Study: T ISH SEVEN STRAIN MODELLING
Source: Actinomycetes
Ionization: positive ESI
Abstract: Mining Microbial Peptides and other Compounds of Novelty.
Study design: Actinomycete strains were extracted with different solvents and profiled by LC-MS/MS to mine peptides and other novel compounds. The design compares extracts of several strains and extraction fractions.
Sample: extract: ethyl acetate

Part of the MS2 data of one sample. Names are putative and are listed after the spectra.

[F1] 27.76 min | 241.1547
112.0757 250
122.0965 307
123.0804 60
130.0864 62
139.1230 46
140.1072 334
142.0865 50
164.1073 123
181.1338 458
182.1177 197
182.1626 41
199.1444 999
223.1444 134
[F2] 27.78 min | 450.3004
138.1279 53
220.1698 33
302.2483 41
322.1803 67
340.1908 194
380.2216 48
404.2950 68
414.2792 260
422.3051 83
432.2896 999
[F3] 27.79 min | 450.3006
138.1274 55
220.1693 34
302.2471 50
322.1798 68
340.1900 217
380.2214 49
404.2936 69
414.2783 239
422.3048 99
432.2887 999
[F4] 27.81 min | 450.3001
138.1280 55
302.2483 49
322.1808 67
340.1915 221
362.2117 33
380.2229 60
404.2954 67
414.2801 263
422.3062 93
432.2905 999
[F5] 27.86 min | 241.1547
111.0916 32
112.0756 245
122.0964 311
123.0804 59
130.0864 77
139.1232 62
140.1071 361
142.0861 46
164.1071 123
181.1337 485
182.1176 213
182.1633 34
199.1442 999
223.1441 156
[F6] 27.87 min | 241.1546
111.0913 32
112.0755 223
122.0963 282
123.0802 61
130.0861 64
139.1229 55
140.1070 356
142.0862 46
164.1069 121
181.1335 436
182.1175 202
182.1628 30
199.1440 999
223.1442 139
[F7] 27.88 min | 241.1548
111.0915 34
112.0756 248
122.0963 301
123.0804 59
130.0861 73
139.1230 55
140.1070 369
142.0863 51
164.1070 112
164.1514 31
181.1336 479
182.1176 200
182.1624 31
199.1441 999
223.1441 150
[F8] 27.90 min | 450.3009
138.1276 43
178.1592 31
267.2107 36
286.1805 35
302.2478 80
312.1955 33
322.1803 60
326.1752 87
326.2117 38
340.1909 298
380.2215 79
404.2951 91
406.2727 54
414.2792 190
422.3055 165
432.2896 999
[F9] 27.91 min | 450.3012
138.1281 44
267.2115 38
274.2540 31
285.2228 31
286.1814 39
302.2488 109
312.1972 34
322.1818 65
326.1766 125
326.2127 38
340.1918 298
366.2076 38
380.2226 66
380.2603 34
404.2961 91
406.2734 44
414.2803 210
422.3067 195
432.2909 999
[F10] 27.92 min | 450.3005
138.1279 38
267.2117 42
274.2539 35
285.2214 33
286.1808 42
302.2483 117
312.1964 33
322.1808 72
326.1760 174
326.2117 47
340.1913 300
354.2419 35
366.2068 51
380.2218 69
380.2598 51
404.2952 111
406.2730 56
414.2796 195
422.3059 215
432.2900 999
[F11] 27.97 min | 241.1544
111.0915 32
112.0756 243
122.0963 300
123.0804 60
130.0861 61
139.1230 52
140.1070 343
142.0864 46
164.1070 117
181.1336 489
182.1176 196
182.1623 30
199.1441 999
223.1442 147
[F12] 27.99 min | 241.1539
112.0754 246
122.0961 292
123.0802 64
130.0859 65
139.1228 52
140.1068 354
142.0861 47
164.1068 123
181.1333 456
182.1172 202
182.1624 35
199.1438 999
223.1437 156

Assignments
F1 (241.1547): Likely formula C12H20N2O3 ([M+H]+, ion C12H21N2O3+).
Peak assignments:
- 112.0757 C6H10NO+ (loss of C6H11NO2)
- 122.0965 C8H12N+ (loss of C4H9NO3)
- 123.0804 C8H11O+ (loss of C4H10N2O2)
- 130.0864 C6H12NO2+ (loss of C6H9NO)
- 139.1230 C8H15N2+ (loss of C4H6O3)
- 140.1072 C8H14NO+ (loss of C4H7NO2)
- 142.0865 C7H12NO2+ (loss of C5H9NO)
- 164.1073 C10H14NO+ (loss of C2H7NO2)
- 181.1338 C10H17N2O+ (loss of C2H4O2)
- 182.1177 C10H16NO2+ (loss of C2H5NO)
- 199.1444 C10H19N2O2+ (loss of C2H2O)
- 223.1444 C12H19N2O2+ (loss of H2O)
F2 (450.3004): Best ion formula, uncertain: C29H40NO3+.
Peak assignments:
- 138.1279 C9H16N+
- 302.2483 C20H32NO+ (loss of C9H8O2)
- 322.1803 C21H24NO2+ (loss of C8H16O)
- 340.1908 C21H26NO3+ (loss of C8H14)
- 380.2216 C24H30NO3+ (loss of C5H10)
- 404.2950 C28H38NO+ (loss of CH2O2)
- 414.2792 C29H36NO+ (loss of 2 H2O)
- 422.3051 C28H40NO2+ (loss of CO)
- 432.2896 C29H38NO2+ (loss of H2O)
F3 (450.3006): Best ion formula, uncertain: C29H40NO3+.
Peak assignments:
- 138.1274 C9H16N+
- 302.2471 C20H32NO+ (loss of C9H8O2)
- 322.1798 C21H24NO2+ (loss of C8H16O)
- 340.1900 C21H26NO3+ (loss of C8H14)
- 380.2214 C24H30NO3+ (loss of C5H10)
- 404.2936 C28H38NO+ (loss of CH2O2)
- 414.2783 C29H36NO+ (loss of 2 H2O)
- 422.3048 C28H40NO2+ (loss of CO)
- 432.2887 C29H38NO2+ (loss of H2O)
F4 (450.3001): Composition C29H40NO3+; not identified further.
Peak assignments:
- 138.1280 C9H16N+
- 302.2483 C20H32NO+ (loss of C9H8O2)
- 322.1808 C21H24NO2+ (loss of C8H16O)
- 340.1915 C21H26NO3+ (loss of C8H14)
- 380.2229 C24H30NO3+ (loss of C5H10)
- 404.2954 C28H38NO+ (loss of CH2O2)
- 414.2801 C29H36NO+ (loss of 2 H2O)
- 422.3062 C28H40NO2+ (loss of CO)
- 432.2905 C29H38NO2+ (loss of H2O)
F5 (241.1547): Likely formula C12H20N2O3 ([M+H]+, ion C12H21N2O3+).
Peak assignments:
- 112.0756 C6H10NO+ (loss of C6H11NO2)
- 122.0964 C8H12N+ (loss of C4H9NO3)
- 123.0804 C8H11O+ (loss of C4H10N2O2)
- 130.0864 C6H12NO2+ (loss of C6H9NO)
- 139.1232 C8H15N2+ (loss of C4H6O3)
- 140.1071 C8H14NO+ (loss of C4H7NO2)
- 142.0861 C7H12NO2+ (loss of C5H9NO)
- 164.1071 C10H14NO+ (loss of C2H7NO2)
- 181.1337 C10H17N2O+ (loss of C2H4O2)
- 182.1176 C10H16NO2+ (loss of C2H5NO)
- 199.1442 C10H19N2O2+ (loss of C2H2O)
- 223.1441 C12H19N2O2+ (loss of H2O)
F6 (241.1546): Likely formula C12H20N2O3 ([M+H]+, ion C12H21N2O3+).
Peak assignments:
- 112.0755 C6H10NO+ (loss of C6H11NO2)
- 122.0963 C8H12N+ (loss of C4H9NO3)
- 123.0802 C8H11O+ (loss of C4H10N2O2)
- 130.0861 C6H12NO2+ (loss of C6H9NO)
- 139.1229 C8H15N2+ (loss of C4H6O3)
- 140.1070 C8H14NO+ (loss of C4H7NO2)
- 142.0862 C7H12NO2+ (loss of C5H9NO)
- 164.1069 C10H14NO+ (loss of C2H7NO2)
- 181.1335 C10H17N2O+ (loss of C2H4O2)
- 182.1175 C10H16NO2+ (loss of C2H5NO)
- 199.1440 C10H19N2O2+ (loss of C2H2O)
- 223.1442 C12H19N2O2+ (loss of H2O)
F7 (241.1548): Likely formula C12H20N2O3 ([M+H]+, ion C12H21N2O3+).
Peak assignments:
- 112.0756 C6H10NO+ (loss of C6H11NO2)
- 122.0963 C8H12N+ (loss of C4H9NO3)
- 123.0804 C8H11O+ (loss of C4H10N2O2)
- 130.0861 C6H12NO2+ (loss of C6H9NO)
- 139.1230 C8H15N2+ (loss of C4H6O3)
- 140.1070 C8H14NO+ (loss of C4H7NO2)
- 142.0863 C7H12NO2+ (loss of C5H9NO)
- 164.1070 C10H14NO+ (loss of C2H7NO2)
- 181.1336 C10H17N2O+ (loss of C2H4O2)
- 182.1176 C10H16NO2+ (loss of C2H5NO)
- 199.1441 C10H19N2O2+ (loss of C2H2O)
- 223.1441 C12H19N2O2+ (loss of H2O)
F8 (450.3009): Composition C29H40NO3+; not identified further.
Peak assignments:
- 138.1276 C9H16N+
- 302.2478 C20H32NO+ (loss of C9H8O2)
- 322.1803 C21H24NO2+ (loss of C8H16O)
- 326.1752 C20H24NO3+ (loss of C9H16)
- 340.1909 C21H26NO3+ (loss of C8H14)
- 380.2215 C24H30NO3+ (loss of C5H10)
- 404.2951 C28H38NO+ (loss of CH2O2)
- 406.2727 C27H36NO2+ (loss of C2H4O)
- 414.2792 C29H36NO+ (loss of 2 H2O)
- 422.3055 C28H40NO2+ (loss of CO)
- 432.2896 C29H38NO2+ (loss of H2O)
F9 (450.3012): Likely formula C29H39NO3 ([M+H]+, ion C29H40NO3+).
Peak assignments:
- 138.1281 C9H16N+
- 302.2488 C20H32NO+ (loss of C9H8O2)
- 322.1818 C21H24NO2+ (loss of C8H16O)
- 326.1766 C20H24NO3+ (loss of C9H16)
- 340.1918 C21H26NO3+ (loss of C8H14)
- 380.2226 C24H30NO3+ (loss of C5H10)
- 404.2961 C28H38NO+ (loss of CH2O2)
- 406.2734 C27H36NO2+ (loss of C2H4O)
- 414.2803 C29H36NO+ (loss of 2 H2O)
- 422.3067 C28H40NO2+ (loss of CO)
- 432.2909 C29H38NO2+ (loss of H2O)
F10 (450.3005): Composition C29H40NO3+; not identified further.
Peak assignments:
- 267.2117 C20H27+ (loss of C9H13NO3)
- 286.1808 C18H24NO2+ (loss of C11H16O)
- 302.2483 C20H32NO+ (loss of C9H8O2)
- 322.1808 C21H24NO2+ (loss of C8H16O)
- 326.1760 C20H24NO3+ (loss of C9H16)
- 326.2117 C21H28NO2+ (loss of C8H12O)
- 340.1913 C21H26NO3+ (loss of C8H14)
- 366.2068 C23H28NO3+ (loss of C6H12)
- 380.2218 C24H30NO3+ (loss of C5H10)
- 380.2598 C25H34NO2+ (loss of C4H6O)
- 404.2952 C28H38NO+ (loss of CH2O2)
- 406.2730 C27H36NO2+ (loss of C2H4O)
- 414.2796 C29H36NO+ (loss of 2 H2O)
- 422.3059 C28H40NO2+ (loss of CO)
- 432.2900 C29H38NO2+ (loss of H2O)
F11 (241.1544): Likely formula C12H20N2O3 ([M+H]+, ion C12H21N2O3+).
Peak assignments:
- 112.0756 C6H10NO+ (loss of C6H11NO2)
- 122.0963 C8H12N+ (loss of C4H9NO3)
- 123.0804 C8H11O+ (loss of C4H10N2O2)
- 130.0861 C6H12NO2+ (loss of C6H9NO)
- 139.1230 C8H15N2+ (loss of C4H6O3)
- 140.1070 C8H14NO+ (loss of C4H7NO2)
- 142.0864 C7H12NO2+ (loss of C5H9NO)
- 164.1070 C10H14NO+ (loss of C2H7NO2)
- 181.1336 C10H17N2O+ (loss of C2H4O2)
- 182.1176 C10H16NO2+ (loss of C2H5NO)
- 199.1441 C10H19N2O2+ (loss of C2H2O)
- 223.1442 C12H19N2O2+ (loss of H2O)
F12 (241.1539): Likely formula C12H20N2O3 ([M+H]+, ion C12H21N2O3+).
Peak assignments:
- 112.0754 C6H10NO+ (loss of C6H11NO2)
- 122.0961 C8H12N+ (loss of C4H9NO3)
- 123.0802 C8H11O+ (loss of C4H10N2O2)
- 130.0859 C6H12NO2+ (loss of C6H9NO)
- 139.1228 C8H15N2+ (loss of C4H6O3)
- 140.1068 C8H14NO+ (loss of C4H7NO2)
- 142.0861 C7H12NO2+ (loss of C5H9NO)
- 164.1068 C10H14NO+ (loss of C2H7NO2)
- 181.1333 C10H17N2O+ (loss of C2H4O2)
- 182.1172 C10H16NO2+ (loss of C2H5NO)
- 199.1438 C10H19N2O2+ (loss of C2H2O)
- 223.1437 C12H19N2O2+ (loss of H2O)
